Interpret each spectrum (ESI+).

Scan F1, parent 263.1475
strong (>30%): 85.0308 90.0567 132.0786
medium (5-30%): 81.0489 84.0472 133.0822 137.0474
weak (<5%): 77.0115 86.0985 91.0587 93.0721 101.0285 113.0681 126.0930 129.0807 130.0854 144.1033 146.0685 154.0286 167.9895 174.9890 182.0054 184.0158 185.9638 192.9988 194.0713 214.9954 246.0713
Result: The ion is C8H19N6O4+. (p = 1.00). Retention 0.4 min.
Peak formulas, by exact mass: 90.0567 C3H8NO2+

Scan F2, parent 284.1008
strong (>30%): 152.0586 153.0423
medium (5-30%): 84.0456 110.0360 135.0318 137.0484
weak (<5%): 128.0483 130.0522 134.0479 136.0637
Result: Likely formula C10H13N5O5 ([M+H]+, ion C10H14N5O5+). (p = 0.97). Retention 0.5 min.
Peak formulas, by exact mass: 84.0456 C4H6NO+; 110.0360 C4H4N3O+
Possible structures for C10H13N5O5 [M+H]+ (probability): Guanosine, Nc1nc2c(ncn2C2OC(CO)C(O)C2O)c(=O)[nH]1 0.42; not listed 0.58

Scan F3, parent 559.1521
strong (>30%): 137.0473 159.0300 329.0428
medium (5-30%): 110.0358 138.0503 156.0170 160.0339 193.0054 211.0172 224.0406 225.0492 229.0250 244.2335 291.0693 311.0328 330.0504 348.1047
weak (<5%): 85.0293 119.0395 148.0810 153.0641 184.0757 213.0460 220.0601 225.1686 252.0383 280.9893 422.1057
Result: The ion is C20H24N8NaO10+. Likely class: Purine nucleosides. (p = 0.99). Retention 0.8 min.
Peak formulas, by exact mass: 85.0293 C4H5O2+; 110.0358 C4H4N3O+; 193.0054 C2H6N2NaO7+
Possible structures for C10H12N4O5 [2M+Na]+ (probability): Inosine, O=c1nc[nH]c2c1ncn2C1OC(CO)C(O)C1O 0.30; not listed 0.70

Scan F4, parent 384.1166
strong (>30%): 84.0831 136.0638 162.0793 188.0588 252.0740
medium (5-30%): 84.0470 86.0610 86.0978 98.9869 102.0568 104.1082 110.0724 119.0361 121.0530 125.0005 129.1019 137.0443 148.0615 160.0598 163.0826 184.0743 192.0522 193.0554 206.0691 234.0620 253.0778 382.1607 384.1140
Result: Formula C14H17N5O8, ion [M+H]+. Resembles S-N6-succinyladenosine (C(CC(=O)O)(Nc1ncnc2c1ncn2C1OC(CO)C(O)C1O)C(=O)O) but not peak for peak; possibly an isomer. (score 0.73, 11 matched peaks). Retention 2.3 min.
Peak formulas, by exact mass: 119.0361 C5H3N4+; 252.0740 C9H10N5O4+; 384.1140 C14H18N5O8+ (precursor)

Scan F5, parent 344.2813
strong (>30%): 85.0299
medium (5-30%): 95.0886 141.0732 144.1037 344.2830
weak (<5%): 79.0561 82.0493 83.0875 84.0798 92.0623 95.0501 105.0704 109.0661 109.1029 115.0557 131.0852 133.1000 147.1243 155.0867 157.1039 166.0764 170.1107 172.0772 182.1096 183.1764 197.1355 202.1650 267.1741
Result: Level 3: C19H37NO4 | [M+H]+ | CAR 12:0 or isomer. The spectrum gives chain length, not branching or attachment site. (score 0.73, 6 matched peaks). Retention 3.1 min.
Peak formulas, by exact mass: 85.0299 C4H5O2+; 109.1029 C8H13+; 183.1764 C12H23O+; 344.2830 C19H38NO4+ (precursor)

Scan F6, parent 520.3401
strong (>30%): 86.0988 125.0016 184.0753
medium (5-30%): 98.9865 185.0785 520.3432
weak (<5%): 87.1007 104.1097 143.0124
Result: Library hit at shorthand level: LPC 18:2 | C26H50NO7P | [M+H]+. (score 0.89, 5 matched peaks). Retention 3.4 min.

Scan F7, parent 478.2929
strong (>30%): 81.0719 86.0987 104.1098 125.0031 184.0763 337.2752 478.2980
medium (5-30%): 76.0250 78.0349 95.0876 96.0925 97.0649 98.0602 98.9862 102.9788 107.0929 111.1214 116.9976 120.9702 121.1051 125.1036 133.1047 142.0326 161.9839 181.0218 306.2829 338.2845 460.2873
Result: The ion is C23H45NO7P+. (p = 0.93). Retention 3.4 min.
Peak formulas, by exact mass: 78.0349 C5H4N+; 97.0649 C6H9O+; 98.0602 C5H8NO+; 120.9702 C2H2O4P+; 184.0763 C12H10NO+; 337.2752 C21H37O3+; 338.2845 C17H41NO3P+; 460.2873 C23H43NO6P+ (loss of H2O); 478.2980 C23H45NO7P+ (precursor)

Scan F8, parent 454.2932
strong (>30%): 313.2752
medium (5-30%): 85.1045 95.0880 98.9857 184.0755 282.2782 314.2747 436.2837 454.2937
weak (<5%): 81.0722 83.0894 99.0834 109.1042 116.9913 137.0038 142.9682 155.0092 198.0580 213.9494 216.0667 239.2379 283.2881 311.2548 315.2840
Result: The ion is C21H45NO7P+. (p = 1.00). Retention 3.5 min.
Peak formulas, by exact mass: 98.9857 H4O4P+; 184.0755 C12H10NO+; 282.2782 C18H36NO+; 313.2752 C19H37O3+; 436.2837 C21H43NO6P+ (loss of H2O)

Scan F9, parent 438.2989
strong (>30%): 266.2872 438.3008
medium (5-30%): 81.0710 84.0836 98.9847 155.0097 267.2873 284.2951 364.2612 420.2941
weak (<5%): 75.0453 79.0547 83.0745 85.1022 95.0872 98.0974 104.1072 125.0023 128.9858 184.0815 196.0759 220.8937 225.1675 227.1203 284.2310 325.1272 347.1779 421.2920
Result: Level 3: C21H44NO6P | [M+H]+ | LPE O-16:1 or isomer. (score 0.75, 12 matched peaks). Retention 3.5 min.
Peak formulas, by exact mass: 79.0547 C6H7+; 81.0710 C6H9+; 85.1022 C6H13+; 95.0872 C7H11+; 98.0974 C6H12N+; 98.9847 H4O4P+; 155.0097 C3H8O5P+; 266.2872 C18H36N+; 284.2951 C18H38NO+; 364.2612 C18H39NO4P+ (loss of C3H6O2); 438.3008 C21H45NO6P+ (precursor)

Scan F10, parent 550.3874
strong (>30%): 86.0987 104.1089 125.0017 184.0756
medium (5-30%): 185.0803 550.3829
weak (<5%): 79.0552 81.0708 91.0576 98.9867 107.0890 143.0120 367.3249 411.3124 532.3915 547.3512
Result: The ion is C28H57NO7P+. Likely class: Glycerophospholipids. (p = 1.00). Retention 3.8 min.
Peak formulas, by exact mass: 184.0756 C12H10NO+; 550.3829 C28H57NO7P+ (precursor)

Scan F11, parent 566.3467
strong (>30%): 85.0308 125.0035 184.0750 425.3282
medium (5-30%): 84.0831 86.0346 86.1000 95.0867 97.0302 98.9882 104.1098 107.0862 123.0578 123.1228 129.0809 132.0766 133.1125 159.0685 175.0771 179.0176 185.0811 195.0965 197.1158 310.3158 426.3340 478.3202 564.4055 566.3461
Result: The ion is C27H53NO9P+. Likely class: Glycerophospholipids. (p = 0.95). Retention 3.9 min.
Peak formulas, by exact mass: 95.0867 C7H11+; 97.0302 C5H5O2+; 107.0862 C8H11+; 175.0771 C11H11O2+; 197.1158 C11H17O3+; 425.3282 C25H45O5+; 478.3202 C27H44NO6+ (loss of H9O3P); 566.3461 C27H53NO9P+ (precursor)

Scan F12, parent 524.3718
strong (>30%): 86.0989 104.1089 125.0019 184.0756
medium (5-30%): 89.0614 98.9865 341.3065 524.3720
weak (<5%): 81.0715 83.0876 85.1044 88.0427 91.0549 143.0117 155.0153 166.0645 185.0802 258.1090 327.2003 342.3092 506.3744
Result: Lipid LPC 18:0 (C26H54NO7P, [M+H]+), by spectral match. Alternative with the same formula: LPC 18:0 or its isomer PC O-18:0. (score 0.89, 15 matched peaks). Retention 4.0 min.
Peak formulas, by exact mass: 81.0715 C6H9+; 184.0756 C12H10NO+; 258.1090 C8H21NO6P+; 341.3065 C21H41O3+; 524.3720 C26H55NO7P+ (precursor)

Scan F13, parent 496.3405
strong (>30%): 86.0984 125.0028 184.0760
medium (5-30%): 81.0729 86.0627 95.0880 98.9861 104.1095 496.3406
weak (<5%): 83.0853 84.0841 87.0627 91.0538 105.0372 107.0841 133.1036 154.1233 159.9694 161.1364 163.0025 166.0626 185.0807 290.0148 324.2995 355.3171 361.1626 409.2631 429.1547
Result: The ion is C24H51NO7P+. (p = 1.00). Retention 4.0 min.
Peak formulas, by exact mass: 184.0760 C12H10NO+; 496.3406 C24H51NO7P+ (precursor)

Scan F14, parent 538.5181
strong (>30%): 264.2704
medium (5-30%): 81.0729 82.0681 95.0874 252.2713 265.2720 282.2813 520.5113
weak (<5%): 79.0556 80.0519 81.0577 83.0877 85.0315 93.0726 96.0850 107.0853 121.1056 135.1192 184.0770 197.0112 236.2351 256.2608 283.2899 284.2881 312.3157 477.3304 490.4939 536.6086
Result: Head-group and chain ions give ceramide: Cer 18:1;O2/16:0, C34H67NO3, [M+H]+. Retention 5.3 min.
Peak formulas, by exact mass: 79.0556 C6H7+; 252.2713 C17H34N+; 264.2704 C18H34N+; 282.2813 C18H36NO+; 520.5113 C34H66NO2+ (loss of H2O)

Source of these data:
Sample origin: Mus musculus
Instrument: maXis
Study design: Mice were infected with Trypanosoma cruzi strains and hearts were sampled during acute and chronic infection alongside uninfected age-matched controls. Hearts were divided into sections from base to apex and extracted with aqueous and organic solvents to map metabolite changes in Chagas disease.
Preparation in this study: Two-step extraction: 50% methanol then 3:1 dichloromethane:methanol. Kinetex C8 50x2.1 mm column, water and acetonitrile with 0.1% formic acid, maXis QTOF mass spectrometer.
Material: heart tissue
Health: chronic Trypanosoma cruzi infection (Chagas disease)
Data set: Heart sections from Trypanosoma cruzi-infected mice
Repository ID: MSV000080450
